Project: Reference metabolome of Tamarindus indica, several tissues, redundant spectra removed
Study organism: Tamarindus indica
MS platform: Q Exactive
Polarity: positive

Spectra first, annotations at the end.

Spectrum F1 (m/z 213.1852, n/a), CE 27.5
ion at 55.0551, 0.462 "C4H7+"; ion at 57.0708, 0.104 "C4H9+"; ion at 67.0551, 0.237 "C5H7+"; ion at 69.0707, 0.941 "C5H9+"; ion at 71.0499, 0.144 "C4H7O+"; ion at 79.0549, 0.197 "C6H7+"; ion at 81.0706, 0.641 "C6H9+"; ion at 83.0497, 0.101 "C5H7O+"; ion at 83.0862, 0.283 "C6H11+"; ion at 85.0655, 0.320 "C5H9O+"; ion at 91.0546, 0.097 "C7H7+"; ion at 93.0705, 0.396 "C7H9+"; ion at 95.0861, 1.000 "C7H11+"; ion at 97.0656, 0.107 "C6H9O+"; ion at 97.1017, 0.220 "C7H13+"; ion at 99.0810, 0.264 "C6H11O+"; ion at 107.0860, 0.581 "C8H11+"; ion at 109.1016, 0.372 "C8H13+"; ion at 113.0964, 0.101 "C7H13O+"; ion at 121.1015, 0.770; ion at 123.1170, 0.132 "C9H15+ (loss of C4H10O2)"; ion at 135.1170, 0.421 "C10H15+ (loss of C3H10O2)"; ion at 137.1326, 0.371 "C10H17+ (loss of C3H8O2)"; ion at 139.1120, 0.121 "C9H15O+ (loss of C4H10O)"; ion at 149.1325, 0.105 "C11H17+ (loss of C2H8O2)"; ion at 153.1275, 0.094 "C10H17O+ (loss of C3H8O)"; ion at 177.1641, 0.692 "C13H21+ (loss of 2 H2O)"; ion at 195.1751, 0.134 "C13H23O+ (loss of H2O)".
Spectrum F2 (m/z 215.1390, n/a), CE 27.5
ion at 56.0504, 0.008; ion at 58.0659, 0.088 "C3H8N+"; ion at 59.0737, 0.012; ion at 60.0815, 0.035 "C3H10N+"; ion at 68.0501, 0.010; ion at 70.0659, 0.116 "C4H8N+"; ion at 72.0815, 0.294 "C4H10N+"; ion at 84.0811, 0.024 "C5H10N+"; ion at 86.0605, 0.023 "C4H8NO+"; ion at 86.0968, 0.013 "C5H12N+"; ion at 98.0605, 0.036 "C5H8NO+"; ion at 100.0762, 0.024 "C5H10NO+"; ion at 112.0761, 0.047 "C6H10NO+"; ion at 114.0554, 0.024 "C5H8NO2+"; ion at 118.0862, 0.018 "C5H12NO2+ (loss of C5H7NO)"; ion at 124.0210, 0.006; ion at 128.0707, 0.042 "C6H10NO2+ (loss of C4H9NO)"; ion at 138.0545, 0.007; ion at 141.0480, 0.009; ion at 156.0652, 0.035 "C7H10NO3+ (loss of C3H9N)"; ion at 169.0965, 0.006; ion at 169.1336, 0.128 "C9H17N2O+ (loss of CH2O2)"; ion at 170.0270, 0.007; ion at 187.0530, 0.016; ion at 197.0921, 0.007; ion at 215.1390, 1.000 "C10H19N2O3+ (precursor)".
Spectrum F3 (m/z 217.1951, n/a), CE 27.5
ion at 55.0552, 0.164 "C4H7+"; ion at 67.0551, 0.259 "C5H7+"; ion at 69.0707, 0.215 "C5H9+"; ion at 79.0549, 0.081 "C6H7+"; ion at 81.0706, 0.379 "C6H9+"; ion at 83.0499, 0.108; ion at 83.0863, 0.064 "C6H11+"; ion at 91.0549, 0.143 "C7H7+"; ion at 93.0705, 0.188 "C7H9+"; ion at 95.0861, 0.493 "C7H11+"; ion at 105.0703, 0.520 "C8H9+"; ion at 107.0860, 0.369 "C8H11+"; ion at 109.1016, 0.560 "C8H13+"; ion at 111.0445, 0.132; ion at 119.0859, 0.527 "C9H11+ (loss of C7H14)"; ion at 121.1015, 0.303 "C9H13+ (loss of C7H12)"; ion at 123.1172, 0.193 "C9H15+ (loss of C7H10)"; ion at 133.1014, 0.353 "C10H13+ (loss of C6H12)"; ion at 135.1170, 0.098 "C10H15+ (loss of C6H10)"; ion at 147.1170, 0.373 "C11H15+ (loss of C5H10)"; ion at 149.1324, 0.039 "C11H17+ (loss of C5H8)"; ion at 155.0704, 0.186; ion at 159.1168, 0.038 "C12H15+ (loss of C4H10)"; ion at 161.1327, 0.533 "C12H17+ (loss of C4H8)"; ion at 173.0812, 0.089; ion at 175.1484, 0.128 "C13H19+ (loss of C3H6)"; ion at 199.1158, 0.066; ion at 217.1952, 1.000 "C16H25+ (precursor)".
Spectrum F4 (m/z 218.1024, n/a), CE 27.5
ion at 55.0551, 0.104 "C4H7+"; ion at 60.0453, 0.100 "C2H6NO+"; ion at 70.0659, 0.183 "C4H8N+"; ion at 71.0499, 0.092 "C4H7O+"; ion at 72.0816, 0.391 "C4H10N+"; ion at 81.0342, 0.164 "C5H5O+"; ion at 82.0658, 0.210 "C5H8N+"; ion at 83.0499, 0.124 "C5H7O+"; ion at 84.0450, 0.275 "C4H6NO+"; ion at 84.0814, 0.230 "C5H10N+"; ion at 85.0291, 0.198 "C4H5O2+"; ion at 99.0445, 0.211 "C5H7O2+"; ion at 108.0812, 0.120 "C7H10N+"; ion at 109.0290, 0.105 "C6H5O2+"; ion at 111.0444, 0.100 "C6H7O2+"; ion at 112.0475, 0.113; ion at 116.0710, 0.082 "C5H10NO2+"; ion at 126.0551, 0.084 "C6H8NO2+ (loss of C3H8O3)"; ion at 126.0915, 0.595 "C7H12NO+ (loss of C2H4O4)"; ion at 128.0708, 0.214 "C6H10NO2+ (loss of C3H6O3)"; ion at 154.0862, 0.883 "C8H12NO2+ (loss of CH2O2 + H2O)"; ion at 156.0740, 0.181; ion at 159.0652, 0.093 "C7H11O4+ (loss of C2H5NO)"; ion at 172.0968, 1.000 "C8H14NO3+ (loss of CH2O2)"; ion at 172.1324, 0.093; ion at 174.0844, 0.092; ion at 200.0909, 0.175; ion at 218.1017, 0.912 "C9H16NO5+ (precursor)".
Spectrum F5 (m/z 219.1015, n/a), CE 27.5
ion at 91.0547, 0.178 "C7H7+"; ion at 105.0703, 0.077 "C8H9+"; ion at 115.0544, 0.121 "C9H7+"; ion at 119.0856, 0.060 "C9H11+"; ion at 121.1014, 0.078 "C9H13+ (loss of C4H2O3)"; ion at 128.0625, 0.104 "C10H8+•"; ion at 129.0700, 0.463 "C10H9+ (loss of C3H6O3)"; ion at 131.0492, 0.095 "C9H7O+ (loss of C4H8O2)"; ion at 131.0856, 0.433 "C10H11+ (loss of C3H4O3)"; ion at 133.1012, 0.067 "C10H13+ (loss of C3H2O3)"; ion at 141.0699, 0.394 "C11H9+ (loss of C2H6O3)"; ion at 144.0568, 0.069; ion at 145.0645, 0.095 "C10H9O+ (loss of C3H6O2)"; ion at 151.0389, 0.246 "C8H7O3+ (loss of C5H8)"; ion at 157.0648, 0.221 "C11H9O+ (loss of C2H6O2)"; ion at 158.0727, 0.192 "C11H10O+•"; ion at 159.0804, 0.292 "C11H11O+ (loss of C2H4O2)"; ion at 169.0645, 0.167 "C12H9O+ (loss of CH6O2)"; ion at 170.0728, 0.079; ion at 173.0597, 0.059 "C11H9O2+ (loss of C2H6O)"; ion at 174.0676, 0.791 "C11H10O2+•"; ion at 175.0755, 0.171 "C11H11O2+ (loss of C2H4O)"; ion at 186.0676, 0.190 "C12H10O2+•"; ion at 189.0910, 0.988 "C12H13O2+ (loss of CH2O)"; ion at 191.1061, 0.093 "C12H15O2+ (loss of CO)"; ion at 201.0908, 0.409 "C13H13O2+ (loss of H2O)"; ion at 203.1430, 0.200; ion at 219.1015, 1.000 "C13H15O3+ (precursor)".
Spectrum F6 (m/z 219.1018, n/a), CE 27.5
ion at 91.0549, 0.111 "C7H7+"; ion at 115.0545, 0.132 "C9H7+"; ion at 128.0620, 0.097; ion at 129.0701, 0.416 "C10H9+ (loss of C3H6O3)"; ion at 131.0495, 0.070 "C9H7O+ (loss of C4H8O2)"; ion at 131.0857, 0.404 "C10H11+ (loss of C3H4O3)"; ion at 137.0600, 0.037; ion at 141.0699, 0.369 "C11H9+ (loss of C2H6O3)"; ion at 144.0573, 0.067; ion at 145.0647, 0.072 "C10H9O+ (loss of C3H6O2)"; ion at 146.0731, 0.049; ion at 151.0390, 0.041 "C8H7O3+ (loss of C5H8)"; ion at 157.0648, 0.212 "C11H9O+ (loss of C2H6O2)"; ion at 158.0728, 0.221 "C11H10O+•"; ion at 159.0806, 0.282 "C11H11O+ (loss of C2H4O2)"; ion at 160.0518, 0.054; ion at 161.0961, 0.035; ion at 169.0647, 0.177 "C12H9O+ (loss of CH6O2)"; ion at 170.0726, 0.072; ion at 173.0602, 0.053 "C11H9O2+ (loss of C2H6O)"; ion at 174.0677, 0.777 "C11H10O2+•"; ion at 175.0757, 0.104 "C11H11O2+ (loss of C2H4O)"; ion at 186.0677, 0.196 "C12H10O2+•"; ion at 188.0830, 0.040; ion at 189.0911, 1.000 "C12H13O2+ (loss of CH2O)"; ion at 191.1075, 0.076 "C12H15O2+ (loss of CO)"; ion at 201.0912, 0.397 "C13H13O2+ (loss of H2O)"; ion at 219.1016, 0.971 "C13H15O3+ (precursor)".
Spectrum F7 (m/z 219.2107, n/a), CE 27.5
ion at 55.0552, 0.370 "C4H7+"; ion at 57.0707, 0.140 "C4H9+"; ion at 67.0551, 0.292 "C5H7+"; ion at 69.0707, 0.561 "C5H9+"; ion at 79.0548, 0.266 "C6H7+"; ion at 81.0706, 0.560 "C6H9+"; ion at 83.0862, 0.188 "C6H11+"; ion at 91.0548, 0.109 "C7H7+"; ion at 93.0704, 0.649 "C7H9+"; ion at 95.0861, 0.645 "C7H11+"; ion at 97.1016, 0.122 "C7H13+"; ion at 105.0704, 0.192 "C8H9+"; ion at 107.0860, 1.000 "C8H11+"; ion at 109.1016, 0.675 "C8H13+"; ion at 119.0857, 0.157 "C9H11+"; ion at 121.1014, 0.748 "C9H13+ (loss of C7H14)"; ion at 123.1172, 0.449 "C9H15+ (loss of C7H12)"; ion at 133.1013, 0.101 "C10H13+ (loss of C6H14)"; ion at 135.1169, 0.592 "C10H15+ (loss of C6H12)"; ion at 137.1323, 0.118 "C10H17+ (loss of C6H10)"; ion at 149.1327, 0.561 "C11H17+ (loss of C5H10)"; ion at 159.0807, 0.074; ion at 159.1172, 0.083; ion at 163.1483, 0.558 "C12H19+ (loss of C4H8)"; ion at 177.1642, 0.102 "C13H21+ (loss of C3H6)"; ion at 189.0917, 0.107; ion at 203.1430, 0.335; ion at 219.2098, 0.658 "C16H27+ (precursor)".
Spectrum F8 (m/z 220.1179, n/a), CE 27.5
ion at 57.0708, 0.058 "C4H9+"; ion at 59.0500, 0.068 "C3H7O+"; ion at 67.0551, 0.051 "C5H7+"; ion at 69.0708, 0.054 "C5H9+"; ion at 70.0295, 0.079 "C3H4NO+"; ion at 72.0452, 0.174 "C3H6NO+"; ion at 73.0291, 0.039 "C3H5O2+"; ion at 74.0243, 0.023 "C2H4NO2+"; ion at 85.0655, 0.117 "C5H9O+"; ion at 87.0811, 0.022 "C5H11O+"; ion at 90.0555, 1.000 "C3H8NO2+"; ion at 95.0496, 0.077 "C6H7O+"; ion at 98.0242, 0.183 "C4H4NO2+"; ion at 100.0399, 0.021 "C4H6NO2+"; ion at 103.0758, 0.075 "C5H11O2+ (piece *C(O)C(C)(C)CO)"; ion at 113.0601, 0.028 "C6H9O2+"; ion at 116.0347, 0.117 "C4H6NO3+ (piece *C(=O)NCCC(=O)O)"; ion at 124.0759, 0.195 "C7H10NO+ (loss of C2H8O4)"; ion at 142.0864, 0.076 "C7H12NO2+ (loss of C2H6O3)"; ion at 146.0601, 0.031; ion at 158.0601, 0.020; ion at 160.0973, 0.021 "C7H14NO3+ (piece *CNC(=O)C(O)C(C)(C)CO)"; ion at 166.0855, 0.034 "C9H12NO2+ (loss of 3 H2O)"; ion at 175.0867, 0.028; ion at 184.0968, 0.197 "C9H14NO3+ (loss of 2 H2O)"; ion at 202.1074, 0.306 "C9H16NO4+ (loss of H2O)"; ion at 205.1593, 0.045; ion at 220.1181, 0.259 "C9H18NO5+ (precursor)".
Spectrum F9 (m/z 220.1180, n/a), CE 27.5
ion at 57.0708, 0.072 "C4H9+"; ion at 59.0499, 0.054 "C3H7O+"; ion at 67.0550, 0.065 "C5H7+"; ion at 69.0705, 0.070 "C5H9+"; ion at 70.0295, 0.080 "C3H4NO+"; ion at 72.0452, 0.191 "C3H6NO+"; ion at 73.0291, 0.029 "C3H5O2+"; ion at 74.0241, 0.031 "C2H4NO2+"; ion at 85.0654, 0.109 "C5H9O+"; ion at 87.0810, 0.021 "C5H11O+"; ion at 90.0556, 1.000 "C3H8NO2+"; ion at 95.0496, 0.087 "C6H7O+"; ion at 96.0813, 0.034 "C6H10N+"; ion at 98.0242, 0.183 "C4H4NO2+"; ion at 100.0396, 0.030 "C4H6NO2+"; ion at 103.0758, 0.082 "C5H11O2+ (piece *C(O)C(C)(C)CO)"; ion at 113.0601, 0.036 "C6H9O2+"; ion at 116.0347, 0.135 "C4H6NO3+ (piece *C(=O)NCCC(=O)O)"; ion at 124.0760, 0.192 "C7H10NO+ (loss of C2H8O4)"; ion at 142.0862, 0.080 "C7H12NO2+ (loss of C2H6O3)"; ion at 160.0970, 0.026 "C7H14NO3+ (piece *CNC(=O)C(O)C(C)(C)CO)"; ion at 166.0864, 0.029 "C9H12NO2+ (loss of 3 H2O)"; ion at 174.1125, 0.026 "C8H16NO3+ (loss of CH2O2)"; ion at 184.0970, 0.189 "C9H14NO3+ (loss of 2 H2O)"; ion at 202.1074, 0.309 "C9H16NO4+ (loss of H2O)"; ion at 205.1589, 0.029; ion at 220.1178, 0.273 "C9H18NO5+ (precursor)".
Spectrum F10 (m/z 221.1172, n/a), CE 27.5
ion at 117.0702, 0.045 "C9H9+"; ion at 162.0676, 0.054; ion at 175.0751, 0.022; ion at 177.0910, 1.000 "C11H13O2+ (loss of C2H4O)".
Spectrum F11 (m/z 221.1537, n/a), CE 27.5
ion at 55.0550, 0.046 "C4H7+"; ion at 57.0707, 0.054 "C4H9+"; ion at 67.0551, 0.060 "C5H7+"; ion at 69.0707, 0.108 "C5H9+"; ion at 79.0549, 0.039 "C6H7+"; ion at 81.0707, 0.097 "C6H9+"; ion at 85.0291, 0.080 "C4H5O2+"; ion at 91.0548, 0.038 "C7H7+"; ion at 93.0705, 0.059 "C7H9+"; ion at 95.0861, 0.089 "C7H11+"; ion at 105.0703, 0.086 "C8H9+"; ion at 107.0859, 0.069 "C8H11+"; ion at 109.0655, 0.085 "C7H9O+"; ion at 109.1016, 0.052 "C8H13+"; ion at 119.0859, 0.136 "C9H11+"; ion at 121.1017, 0.061 "C9H13+"; ion at 123.0808, 0.106 "C8H11O+ (loss of C6H10O)"; ion at 133.1014, 0.250 "C10H13+ (loss of C4H8O2)"; ion at 135.1168, 0.039 "C10H15+ (loss of C4H6O2)"; ion at 145.1013, 0.045 "C11H13+ (loss of C3H8O2)"; ion at 147.0443, 0.053; ion at 151.0754, 0.224 "C9H11O2+ (loss of C5H10)"; ion at 161.1327, 0.395 "C12H17+ (loss of C2H4O2)"; ion at 165.0907, 0.054 "C10H13O2+ (loss of C4H8)"; ion at 175.1479, 0.052 "C13H19+ (loss of CH2O2)"; ion at 179.1428, 0.036 "C12H19O+ (loss of C2H2O)"; ion at 206.1618, 0.041; ion at 221.1536, 1.000 "C14H21O2+ (precursor)".
Spectrum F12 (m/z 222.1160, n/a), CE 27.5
ion at 53.0394, 0.020; ion at 55.0551, 0.726 "C4H7+"; ion at 58.9959, 0.048 "C2H3S+"; ion at 83.0862, 1.000 "C6H11+"; ion at 86.9906, 0.053 "C3H3OS+"; ion at 101.0966, 0.168 "C6H13O+"; ion at 105.0010, 0.081 "C3H5O2S+"; ion at 205.0895, 0.151 "C9H17O3S+ (loss of NH3)".
Spectrum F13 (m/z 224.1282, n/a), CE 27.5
ion at 53.0393, 0.035; ion at 58.0659, 0.037; ion at 70.0660, 0.073 "C4H8N+"; ion at 79.0550, 0.078 "C6H7+"; ion at 84.0814, 0.035; ion at 91.0549, 0.115 "C7H7+"; ion at 103.0546, 0.138 "C8H7+"; ion at 105.0704, 0.320 "C8H9+"; ion at 107.0498, 0.048 "C7H7O+"; ion at 109.0289, 0.193 "C6H5O2+"; ion at 114.0554, 0.038; ion at 118.0655, 0.141 "C8H8N+"; ion at 120.0812, 0.236 "C8H10N+"; ion at 128.0622, 0.069; ion at 130.0655, 0.031; ion at 131.0493, 0.037; ion at 131.0731, 0.034; ion at 132.0809, 0.032; ion at 136.0758, 0.042 "C8H10NO+ (loss of C4H8O2)"; ion at 143.0856, 0.030; ion at 147.0442, 0.031; ion at 150.0916, 0.060 "C9H12NO+ (loss of C3H6O2)"; ion at 160.1122, 1.000 "C11H14N+ (loss of CH2O2 + H2O)"; ion at 178.0872, 0.056 "C10H12NO2+ (loss of C2H6O)"; ion at 178.1227, 0.763 "C11H16NO+ (loss of CH2O2)"; ion at 206.0781, 0.033; ion at 206.1177, 0.134 "C12H16NO2+ (loss of H2O)"; ion at 224.1281, 0.278 "C12H18NO3+ (precursor)".
Spectrum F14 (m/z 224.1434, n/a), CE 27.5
ion at 79.0549, 0.087 "C6H7+"; ion at 81.0707, 0.056 "C6H9+"; ion at 91.0548, 0.055 "C7H7+"; ion at 93.0705, 0.035 "C7H9+"; ion at 107.0860, 0.078 "C8H11+"; ion at 129.0701, 0.078 "C10H9+ (loss of C6H9N)"; ion at 130.0653, 0.234 "C9H8N+ (loss of C7H10)"; ion at 131.0733, 0.029; ion at 144.0808, 0.090 "C10H10N+ (loss of C6H8)"; ion at 145.0890, 0.036; ion at 154.0652, 0.079 "C11H8N+ (loss of C5H10)"; ion at 155.0731, 0.203 "C11H9N+•"; ion at 156.0810, 0.126 "C11H10N+ (loss of C5H8)"; ion at 167.0731, 0.411 "C12H9N+•"; ion at 168.0810, 0.614 "C12H10N+ (loss of C4H8)"; ion at 169.0888, 0.638 "C12H11N+•"; ion at 170.0967, 0.031 "C12H12N+ (loss of C4H6)"; ion at 180.0808, 0.424 "C13H10N+ (loss of C3H8)"; ion at 181.0887, 0.297 "C13H11N+•"; ion at 182.0966, 0.670 "C13H12N+ (loss of C3H6)"; ion at 183.1043, 0.033; ion at 194.0965, 0.341 "C14H12N+ (loss of C2H6)"; ion at 195.1045, 0.314 "C14H13N+•"; ion at 196.1124, 0.091 "C14H14N+ (loss of C2H4)"; ion at 208.1122, 0.071 "C15H14N+ (loss of CH4)"; ion at 209.1199, 0.096 "C15H15N+•"; ion at 222.1284, 0.036; ion at 224.1435, 1.000 "C16H18N+ (precursor)".
Spectrum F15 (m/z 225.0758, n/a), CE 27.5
ion at 55.0551, 0.064; ion at 67.0550, 0.080; ion at 79.0549, 0.076; ion at 81.0706, 0.094; ion at 91.0548, 0.674 "C7H7+"; ion at 95.0861, 0.128; ion at 99.0446, 0.104; ion at 105.0342, 0.082; ion at 107.0858, 0.068; ion at 119.0494, 0.635 "C8H7O+"; ion at 123.0808, 0.085; ion at 125.0599, 0.065; ion at 147.0441, 0.538 "C9H7O2+ (loss of C2H6O3)"; ion at 149.0233, 0.111 "C8H5O3+ (loss of C3H8O2)"; ion at 157.0399, 0.066; ion at 163.1120, 0.105; ion at 164.0470, 0.071; ion at 165.0913, 0.065; ion at 168.0768, 0.066; ion at 169.0844, 0.076; ion at 170.0928, 0.065; ion at 175.0390, 0.864 "C10H7O3+ (loss of CH6O2)"; ion at 179.0707, 0.070 "C10H11O3+ (loss of CH2O2)"; ion at 181.0847, 0.076; ion at 183.1006, 0.103; ion at 192.0417, 0.324 "C10H8O4+•"; ion at 207.0653, 1.000 "C11H11O4+ (loss of H2O)"; ion at 207.1015, 0.079.
Spectrum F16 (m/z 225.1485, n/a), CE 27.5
ion at 55.0551, 0.110 "C4H7+"; ion at 71.0500, 0.344 "C4H7O+"; ion at 81.0706, 0.169 "C6H9+"; ion at 91.0548, 1.000 "C7H7+"; ion at 93.0705, 0.108 "C7H9+"; ion at 95.0861, 0.152 "C7H11+"; ion at 98.9759, 0.205; ion at 99.0446, 0.876 "C5H7O2+"; ion at 105.0703, 0.138 "C8H9+"; ion at 107.0860, 0.349 "C8H11+"; ion at 109.0652, 0.239 "C7H9O+"; ion at 109.1017, 0.121 "C8H13+"; ion at 119.0495, 0.145 "C8H7O+"; ion at 119.0859, 0.151 "C9H11+"; ion at 121.1015, 0.254 "C9H13+"; ion at 123.0807, 0.221 "C8H11O+"; ion at 123.1169, 0.166 "C9H15+"; ion at 137.0963, 0.114 "C9H13O+ (loss of C4H8O2)"; ion at 147.0444, 0.116; ion at 149.0964, 0.259 "C10H13O+ (loss of C3H8O2)"; ion at 165.0910, 0.144 "C10H13O2+ (loss of C3H8O)"; ion at 165.1275, 0.128 "C11H17O+ (loss of C2H4O2)"; ion at 167.1068, 0.210 "C10H15O2+ (loss of C3H6O)"; ion at 175.0387, 0.166; ion at 183.1380, 0.219 "C11H19O2+ (loss of C2H2O)"; ion at 207.0652, 0.229; ion at 207.1378, 0.222 "C13H19O2+ (loss of H2O)"; ion at 225.1486, 0.175 "C13H21O3+ (precursor)".
Spectrum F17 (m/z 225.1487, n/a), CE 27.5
ion at 55.0551, 0.120 "C4H7+"; ion at 71.0499, 0.399 "C4H7O+"; ion at 81.0706, 0.185 "C6H9+"; ion at 83.0498, 0.118 "C5H7O+"; ion at 85.0290, 0.164 "C4H5O2+"; ion at 91.0548, 0.945 "C7H7+"; ion at 93.0705, 0.132 "C7H9+"; ion at 95.0497, 0.110 "C6H7O+"; ion at 95.0862, 0.218 "C7H11+"; ion at 97.0653, 0.119 "C6H9O+"; ion at 99.0446, 1.000 "C5H7O2+"; ion at 105.0704, 0.142 "C8H9+"; ion at 107.0859, 0.405 "C8H11+"; ion at 109.0652, 0.344 "C7H9O+"; ion at 119.0494, 0.227 "C8H7O+"; ion at 119.0859, 0.120 "C9H11+"; ion at 121.1014, 0.192 "C9H13+"; ion at 123.0807, 0.244 "C8H11O+"; ion at 123.1171, 0.258 "C9H15+"; ion at 147.0442, 0.160; ion at 149.0961, 0.181 "C10H13O+ (loss of C3H8O2)"; ion at 165.1274, 0.154 "C11H17O+ (loss of C2H4O2)"; ion at 167.1071, 0.231 "C10H15O2+ (loss of C3H6O)"; ion at 175.0393, 0.277; ion at 183.1381, 0.351 "C11H19O2+ (loss of C2H2O)"; ion at 207.0652, 0.321; ion at 207.1381, 0.188 "C13H19O2+ (loss of H2O)"; ion at 225.1480, 0.233 "C13H21O3+ (precursor)".
Spectrum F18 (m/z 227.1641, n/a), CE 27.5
ion at 69.0706, 0.034; ion at 79.0549, 0.038; ion at 81.0705, 0.029; ion at 93.0704, 0.034; ion at 97.0653, 1.000 "C6H9O+"; ion at 107.0860, 0.055 "C8H11+"; ion at 109.0652, 0.074 "C7H9O+"; ion at 109.1014, 0.035; ion at 111.0804, 0.042 "C7H11O+"; ion at 121.1012, 0.027; ion at 133.1013, 0.040 "C10H13+ (loss of C3H10O3)"; ion at 149.1320, 0.032; ion at 151.1118, 0.041 "C10H15O+ (loss of C3H8O2)"; ion at 169.1223, 0.025; ion at 191.1430, 0.023; ion at 198.0911, 0.047.
Spectrum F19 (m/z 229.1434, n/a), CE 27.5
ion at 55.0551, 0.089 "C4H7+"; ion at 57.0344, 0.195 "C3H5O+"; ion at 59.0501, 0.070 "C3H7O+"; ion at 65.0394, 0.020; ion at 67.0550, 1.000 "C5H7+"; ion at 69.0707, 0.025; ion at 71.0499, 0.034; ion at 79.0551, 0.021; ion at 81.0705, 0.144 "C6H9+"; ion at 83.0862, 0.084 "C6H11+"; ion at 85.0653, 0.032; ion at 91.0547, 0.065 "C7H7+"; ion at 93.0705, 0.044 "C7H9+"; ion at 95.0861, 0.060 "C7H11+"; ion at 107.0861, 0.034; ion at 109.1015, 0.870 "C8H13+"; ion at 111.0809, 0.045 "C7H11O+"; ion at 119.0858, 0.061 "C9H11+"; ion at 137.0962, 0.034; ion at 155.1064, 0.068 "C9H15O2+ (loss of C3H6O2)"; ion at 159.1167, 0.025; ion at 173.1175, 0.219 "C9H17O3+ (loss of C3H4O)"; ion at 229.1432, 0.225 "C12H21O4+ (precursor)".
Spectrum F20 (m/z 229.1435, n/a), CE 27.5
ion at 55.0186, 0.077 "C3H3O+"; ion at 55.0551, 0.131 "C4H7+"; ion at 67.0551, 0.371 "C5H7+"; ion at 69.0707, 0.240 "C5H9+"; ion at 70.0479, 0.113; ion at 79.0548, 0.212 "C6H7+"; ion at 81.0706, 1.000 "C6H9+"; ion at 83.0496, 0.073 "C5H7O+"; ion at 83.0861, 0.120 "C6H11+"; ion at 85.0653, 0.091 "C5H9O+"; ion at 91.0548, 0.332 "C7H7+"; ion at 93.0705, 0.223 "C7H9+"; ion at 95.0862, 0.150 "C7H11+"; ion at 105.0704, 0.420 "C8H9+"; ion at 107.0858, 0.147 "C8H11+"; ion at 109.1015, 0.173 "C8H13+"; ion at 119.0858, 0.459 "C9H11+"; ion at 121.1014, 0.323 "C9H13+"; ion at 123.1171, 0.415 "C9H15+"; ion at 133.1015, 0.081 "C10H13+ (loss of C2H8O4)"; ion at 147.1169, 0.885 "C11H15+ (loss of CH6O4)"; ion at 165.1275, 0.344 "C11H17O+ (loss of CH2O2 + H2O)"; ion at 173.0960, 0.083; ion at 173.1324, 0.137; ion at 186.1041, 0.088; ion at 187.1120, 0.184; ion at 201.1274, 0.165; ion at 229.1433, 0.105 "C12H21O4+ (precursor)".
Spectrum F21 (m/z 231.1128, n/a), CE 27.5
ion at 84.0451, 0.035; ion at 102.1280, 0.027; ion at 117.0699, 0.024; ion at 129.0701, 0.226 "C10H9+"; ion at 130.0499, 0.029; ion at 143.0728, 0.021; ion at 144.0808, 0.365 "C10H10N+ (loss of C3H5NO2)"; ion at 156.0809, 0.560 "C11H10N+ (loss of C2H5NO2)"; ion at 158.0965, 0.067 "C11H12N+ (loss of C2H3NO2)"; ion at 160.0758, 0.020; ion at 167.0730, 0.020; ion at 168.0809, 0.342 "C12H10N+ (loss of CH5NO2)"; ion at 169.0887, 0.027; ion at 170.0965, 0.142 "C12H12N+ (loss of CH3NO2)"; ion at 171.0918, 0.024; ion at 184.0758, 0.550 "C12H10NO+ (loss of CH5NO)"; ion at 187.1228, 0.022 "C12H15N2+ (loss of CO2)"; ion at 196.0758, 0.112 "C13H10NO+ (loss of H2O + NH3)"; ion at 202.0863, 1.000 "C12H12NO2+ (loss of CH3N)"; ion at 213.1024, 0.032 "C13H13N2O+ (loss of H2O)"; ion at 214.0863, 0.399 "C13H12NO2+ (loss of NH3)"; ion at 214.1438, 0.022; ion at 231.1133, 0.119 "C13H15N2O2+ (precursor)".
Spectrum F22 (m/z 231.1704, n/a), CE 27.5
ion at 55.0552, 0.114 "C4H7+"; ion at 69.0344, 0.053 "C4H5O+"; ion at 72.0816, 1.000 "C4H10N+"; ion at 81.0342, 0.032; ion at 85.0291, 0.031; ion at 86.0971, 0.060 "C5H12N+"; ion at 132.1021, 0.040 "C6H14NO2+ (loss of C5H9NO)"; ion at 170.1180, 0.021; ion at 185.0718, 0.032; ion at 231.1704, 0.020 "C11H23N2O3+ (precursor)".

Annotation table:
F1 (213.1852): C13H25O2+; most likely C13H24O2 as [M+H]+. No structure assigned.
F2 (215.1390): The ion is C10H19N2O3+. (p = 0.97).
Structure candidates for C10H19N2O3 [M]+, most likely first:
C[N+](C)(C)CC(=O)N1CCCC1C(=O)O (in silico): 0.23
none of these: 0.77
F3 (217.1951): The ion is C16H25+.
F4 (218.1024): C9H16NO5+; most likely C9H15NO5 as [M+H]+. No structure assigned.
F5 (219.1015): The ion is C13H15O3+. (p = 1.00)
F6 (219.1018): The ion is C13H15O3+.
F7 (219.2107): The ion is C16H27+. (p = 1.00)
F8 (220.1179): Neutral formula C9H17NO5 ([M+H]+); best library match pantothenic acid, SMILES CC(C)(CO)C(O)C(=O)NCCC(=O)O. Compound class: Organooxygen compounds.
F9 (220.1180): [M+H]+, C9H17NO5, CC(C)(CO)C(O)C(=O)NCCC(=O)O, pantothenic acid [level 2]
F10 (221.1172): The ion is C13H17O3+. (p = 1.00)
F11 (221.1537): The ion is C14H21O2+. (p = 0.99)
F12 (222.1160): The ion is C9H20NO3S+.
F13 (224.1282): The ion is C12H18NO3+. Likely class: Carboxylic acids and derivatives.
F14 (224.1434): C16H18N+; most likely C16H17N as [M+H]+. No structure assigned. (p = 0.92).
Structure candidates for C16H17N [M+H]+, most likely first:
9-methyl-5,6,6a,7,8,10a-hexahydroindeno[2,1-b]indole, CC1=CC2c3c([nH]c4ccccc34)CC2CC1: 0.08
CC1=C2CCCCC1c1c2[nH]c2ccccc12: 0.05
none of these: 0.87
F15 (225.0758): C11H12O5, [M+H]+: Sinapic acid or an isomer (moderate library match). COc1cc(C=CC(=O)O)cc(OC)c1O. Compound class: Cinnamic acids and derivatives.
F16 (225.1485): The ion is C13H21O3+. (p = 1.00)
F17 (225.1487): The ion is C13H21O3+.
F18 (227.1641): C13H23O3+; most likely C13H22O3 as [M+H]+. No structure assigned. (p = 0.95)
F19 (229.1434): C12H21O4+; most likely C12H20O4 as [M+H]+. No structure assigned.
F20 (229.1435): Lipid FA 12:2;O2 (C12H20O4, [M+H]+), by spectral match. The places of the oxygens and of any double bond are not determined. Compound class: fatty acid.
F21 (231.1128): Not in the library, but it fragments like C3:0 Tryptamine (CCC(=O)NCCc1c[nH]c2ccccc12) offset by +13.9793 = +O -H2. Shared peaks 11, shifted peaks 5. Ion C13H15N2O2+, neutral C13H14N2O2. Suggests CH2 oxidized to a carbonyl. The scaffold is a hypothesis.
F22 (231.1704): C11H23N2O3+; most likely C11H22N2O3 as [M+H]+. No structure assigned. Likely class: Carboxylic acids and derivatives. (p = 0.98).
Structure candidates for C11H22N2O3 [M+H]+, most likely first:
Valylleucine, CC(C)CC(NC(=O)C(N)C(C)C)C(=O)O: 0.08
ValylIsoleucine, CCC(C)C(NC(=O)C(N)C(C)C)C(=O)O: 0.05
none of these: 0.87
